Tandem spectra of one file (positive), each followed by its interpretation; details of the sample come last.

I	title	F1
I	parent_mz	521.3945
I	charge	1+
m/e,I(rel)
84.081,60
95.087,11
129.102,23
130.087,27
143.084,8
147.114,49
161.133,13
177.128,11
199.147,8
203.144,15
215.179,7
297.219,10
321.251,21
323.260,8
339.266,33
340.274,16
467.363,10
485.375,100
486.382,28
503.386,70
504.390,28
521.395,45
C30H52N2O5, [M+H]+: Lys-DCA or an isomer (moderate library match). CC(CCC(=O)NC(CCCCN)C(=O)O)C1CCC2C3CCC4CC(O)CCC4(C)C3CC(O)C12C Ambiguous: Lys-HDCA (CC(CCC(=O)NC(CCCCN)C(=O)O)C1CCC2C3CC(O)C4CC(O)CCC4(C)C3CCC12C) fits too. Retention 237 s.
Peak formulas, by exact mass: 84.081 C5H10N+; 129.102 C6H13N2O+; 130.087 C6H12NO2+; 147.114 C6H15N2O2+; 161.133 C12H17+; 177.128 C12H17O+; 199.147 C15H19+; 203.144 C14H19O+; 215.179 C16H23+; 467.363 C30H47N2O2+ loss of 3 H2O; 485.375 C30H49N2O3+ loss of 2 H2O; 486.382 C30H50N2O3+•; 503.386 C30H51N2O4+ loss of H2O; 521.395 C30H53N2O5+ precursor

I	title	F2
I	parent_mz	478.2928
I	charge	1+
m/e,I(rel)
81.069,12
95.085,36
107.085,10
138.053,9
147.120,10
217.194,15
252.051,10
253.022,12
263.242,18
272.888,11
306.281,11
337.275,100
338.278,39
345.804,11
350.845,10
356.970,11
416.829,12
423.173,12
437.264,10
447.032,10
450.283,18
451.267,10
lysophosphatidylethanolamine; LPE 18:2; C23H44NO7P; [M+H]+. Double-bond position and branching are not determined. Retention 352 s.
Peak formulas, by exact mass: 95.085 C7H11+; 107.085 C8H11+; 337.275 C21H37O3+; 437.264 C21H42O7P+ loss of C2H3N

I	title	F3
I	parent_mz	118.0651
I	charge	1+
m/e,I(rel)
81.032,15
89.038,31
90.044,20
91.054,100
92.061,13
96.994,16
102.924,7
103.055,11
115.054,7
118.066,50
Ion formula C8H8N+; adduct and structure open. Retention 126 s.
Peak formulas, by exact mass: 89.038 C7H5+ loss of CH3N; 91.054 C7H7+ loss of HCN; 92.061 C7H8+•; 118.066 C8H8N+ precursor

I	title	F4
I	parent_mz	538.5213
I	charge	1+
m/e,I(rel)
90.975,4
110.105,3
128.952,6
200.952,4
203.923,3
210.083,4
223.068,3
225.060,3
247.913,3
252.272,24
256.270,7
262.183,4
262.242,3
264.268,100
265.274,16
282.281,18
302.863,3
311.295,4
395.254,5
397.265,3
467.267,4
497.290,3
Cer 18:1;O2/16:0, C34H67NO3, [M+H]+; ceramide by its class-specific fragments. Retention 411 s.
Peak formulas, by exact mass: 264.268 C18H34N+; 311.295 C20H39O2+

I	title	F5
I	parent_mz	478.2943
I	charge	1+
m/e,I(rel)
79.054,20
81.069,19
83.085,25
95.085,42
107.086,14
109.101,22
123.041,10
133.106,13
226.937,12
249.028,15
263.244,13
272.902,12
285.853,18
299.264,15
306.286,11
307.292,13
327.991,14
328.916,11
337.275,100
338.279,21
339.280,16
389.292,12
LPE 18:2, C23H44NO7P, [M+H]+; lysophosphatidylethanolamine by its class-specific fragments. Retention 353 s.
Peak formulas, by exact mass: 79.054 C6H7+; 81.069 C6H9+; 83.085 C6H11+; 95.085 C7H11+; 107.086 C8H11+; 109.101 C8H13+; 337.275 C21H37O3+

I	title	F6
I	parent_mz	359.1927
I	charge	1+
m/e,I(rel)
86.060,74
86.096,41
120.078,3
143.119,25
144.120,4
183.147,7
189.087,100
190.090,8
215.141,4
Ion C15H27N4O6+, likely [M+H]+ of C15H26N4O6; structure open. Retention 86 s.
Peak formulas, by exact mass: 86.060 C4H8NO+; 86.096 C5H12N+; 143.119 C7H15N2O+; 189.087 C7H13N2O4+
Chance of each structure for C15H26N4O6 [M+H]+: CC(C)CC(NC(=O)CN)C(=O)N1CC(O)CC1C(=O)NCC(=O)O (in silico): 10%; CCC(C)C(NC(=O)CN)C(=O)N1CC(O)CC1C(=O)NCC(=O)O (in silico): 4%; not listed: 86%

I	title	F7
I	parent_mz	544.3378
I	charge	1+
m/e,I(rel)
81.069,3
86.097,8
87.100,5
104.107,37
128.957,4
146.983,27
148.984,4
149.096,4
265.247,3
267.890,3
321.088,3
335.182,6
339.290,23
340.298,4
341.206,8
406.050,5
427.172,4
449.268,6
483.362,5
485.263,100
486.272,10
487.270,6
C26H52NO7P, [M+Na]+: LPC 18:1 or an isomer (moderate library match). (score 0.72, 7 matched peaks). Retention 381 s.
Peak formulas, by exact mass: 86.097 C5H12N+; 104.107 C5H14NO+; 146.983 C2H5NaO4P+; 339.290 C21H39O3+; 485.263 C23H43NaO7P+ loss of C3H9N

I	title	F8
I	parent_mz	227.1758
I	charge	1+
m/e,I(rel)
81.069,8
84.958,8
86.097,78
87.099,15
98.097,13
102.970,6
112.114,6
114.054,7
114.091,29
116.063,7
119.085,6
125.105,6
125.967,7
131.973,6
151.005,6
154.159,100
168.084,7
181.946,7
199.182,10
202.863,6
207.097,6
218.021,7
Ion formula C12H23N2O2+; adduct and structure open. Retention 191 s.
Peak formulas, by exact mass: 86.097 C5H12N+; 98.097 C6H12N+; 114.054 C5H8NO2+; 114.091 C6H12NO+; 119.085 C9H11+; 154.159 C10H20N+ loss of C2H3NO2
Chance of each structure: Cyclo(L-leucyl-leucyl), CC(C)CC1NC(=O)C(CC(C)C)NC1=O as [M+H]+: 14%; Leucylleucine, CC(C)CC(N)C(=O)NC(CC(C)C)C(=O)O as [M+H-H2O]+: 6%; Cyclo-(Leu-Ile), CCC(C)C1N=C(O)C(CC(C)C)N=C1O as [M+H]+: 4%; not listed: 76%

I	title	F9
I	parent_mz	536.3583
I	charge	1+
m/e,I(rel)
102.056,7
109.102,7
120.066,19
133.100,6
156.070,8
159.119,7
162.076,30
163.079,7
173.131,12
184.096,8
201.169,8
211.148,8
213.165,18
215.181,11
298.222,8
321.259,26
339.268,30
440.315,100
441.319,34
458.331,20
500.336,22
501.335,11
Ion formula C30H50NO7+; adduct and structure open. Retention 326 s.
Peak formulas, by exact mass: 120.066 C4H10NO3+; 162.076 C6H12NO4+; 184.096 C9H14NO3+; 211.148 C16H19+; 213.165 C16H21+; 339.268 C24H35O+; 440.315 C28H42NO3+ loss of C2H8O4; 500.336 C30H46NO5+ loss of 2 H2O

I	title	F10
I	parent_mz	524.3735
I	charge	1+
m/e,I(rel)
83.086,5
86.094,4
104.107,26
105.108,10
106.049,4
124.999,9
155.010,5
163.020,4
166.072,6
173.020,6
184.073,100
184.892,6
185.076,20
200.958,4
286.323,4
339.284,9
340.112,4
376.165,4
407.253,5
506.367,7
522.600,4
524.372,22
Fragments are those of a lysophosphatidylcholine. Mass fits LPC 18:0, C26H54NO7P, as [M+H]+. Retention 396 s.
Peak formulas, by exact mass: 83.086 C6H11+; 104.107 C5H14NO+; 155.010 C3H8O5P+; 173.020 C3H10O6P+; 184.073 C5H15NO4P+; 524.372 C26H55NO7P+ precursor

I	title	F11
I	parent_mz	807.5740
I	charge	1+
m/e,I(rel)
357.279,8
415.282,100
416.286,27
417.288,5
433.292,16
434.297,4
Ion formula C48H80NaO8+; adduct and structure open. Retention 355 s.
Peak formulas, by exact mass: 357.279 C24H37O2+; 415.282 C24H40NaO4+; 433.292 C24H42NaO5+

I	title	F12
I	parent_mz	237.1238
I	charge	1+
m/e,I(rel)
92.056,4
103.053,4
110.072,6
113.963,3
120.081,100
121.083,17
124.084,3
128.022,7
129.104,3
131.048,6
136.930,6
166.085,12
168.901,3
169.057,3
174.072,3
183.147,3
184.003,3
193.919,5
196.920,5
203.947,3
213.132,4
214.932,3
Ion C12H17N2O3+, likely [M+H]+ of C12H16N2O3; structure open. Retention 120 s.
Peak formulas, by exact mass: 120.081 C8H10N+; 131.048 C9H7O+
Chance of each structure for C12H16N2O3 [M+H]+: beta-Ala-Phe, NCCC(=O)NC(Cc1ccccc1)C(=O)O: 22%; Ala-phe, CC(N)C(=O)NC(Cc1ccccc1)C(=O)O: 8%; not listed: 70%

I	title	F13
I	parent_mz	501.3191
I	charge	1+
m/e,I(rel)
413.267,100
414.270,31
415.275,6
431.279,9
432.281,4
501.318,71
Ion C28H46NaO6+, likely [M+Na]+ of C28H46O6; structure open. Likely class: Steroids and steroid derivatives. Retention 383 s.
Peak formulas, by exact mass: 431.279 C26H39O5+ loss of C2H7NaO; 501.318 C28H46NaO6+ precursor
Chance of each structure for C28H46O6 [M+Na]+: CCCC(=O)OC1CCC2(C)C(C1)CC(O)C1C2CC(O)C2(C)C(C(C)CCC(=O)O)CCC12 (in silico): 7%; CC(CCC(=O)OCC=CCO)C1CCC2C3C(O)CC4CC(O)CCC4(C)C3CC(O)C12C: 6%; not listed: 87%

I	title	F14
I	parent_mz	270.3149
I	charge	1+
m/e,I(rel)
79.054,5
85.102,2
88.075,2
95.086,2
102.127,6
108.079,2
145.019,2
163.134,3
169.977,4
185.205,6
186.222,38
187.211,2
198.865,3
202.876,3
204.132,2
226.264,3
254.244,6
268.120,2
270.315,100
Ion formula C18H40N+; adduct and structure open. Retention 415 s.
Peak formulas, by exact mass: 102.127 C6H16N+; 186.222 C12H28N+ loss of C6H12; 270.315 C18H40N+ precursor

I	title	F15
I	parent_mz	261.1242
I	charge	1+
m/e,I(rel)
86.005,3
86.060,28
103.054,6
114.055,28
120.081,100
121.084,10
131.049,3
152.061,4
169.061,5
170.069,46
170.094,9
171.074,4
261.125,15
C14H16N2O3, [M+H]+: cyclo(Phe-4-Hyp) or an isomer (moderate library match). O=C1NC(Cc2ccccc2)C(=O)N2CC(O)CC12. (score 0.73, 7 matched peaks). Retention 154 s.
Peak formulas, by exact mass: 103.054 C8H7+; 114.055 C5H8NO2+; 120.081 C8H10N+; 131.049 C9H7O+; 170.069 C7H10N2O3+•; 261.125 C14H17N2O3+ precursor

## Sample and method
Source: Catabacter hongkongensis
MS platform: maXis
This injection: strain: Catabacter hongkongensis AB8_9; medium: fecal culture medium with bile salts; method: polar C18 reverse phase, positive ESI, maXis Q-ToF; material: bacterial culture; time: 72 h anaerobic incubation; extract: methanol
Title: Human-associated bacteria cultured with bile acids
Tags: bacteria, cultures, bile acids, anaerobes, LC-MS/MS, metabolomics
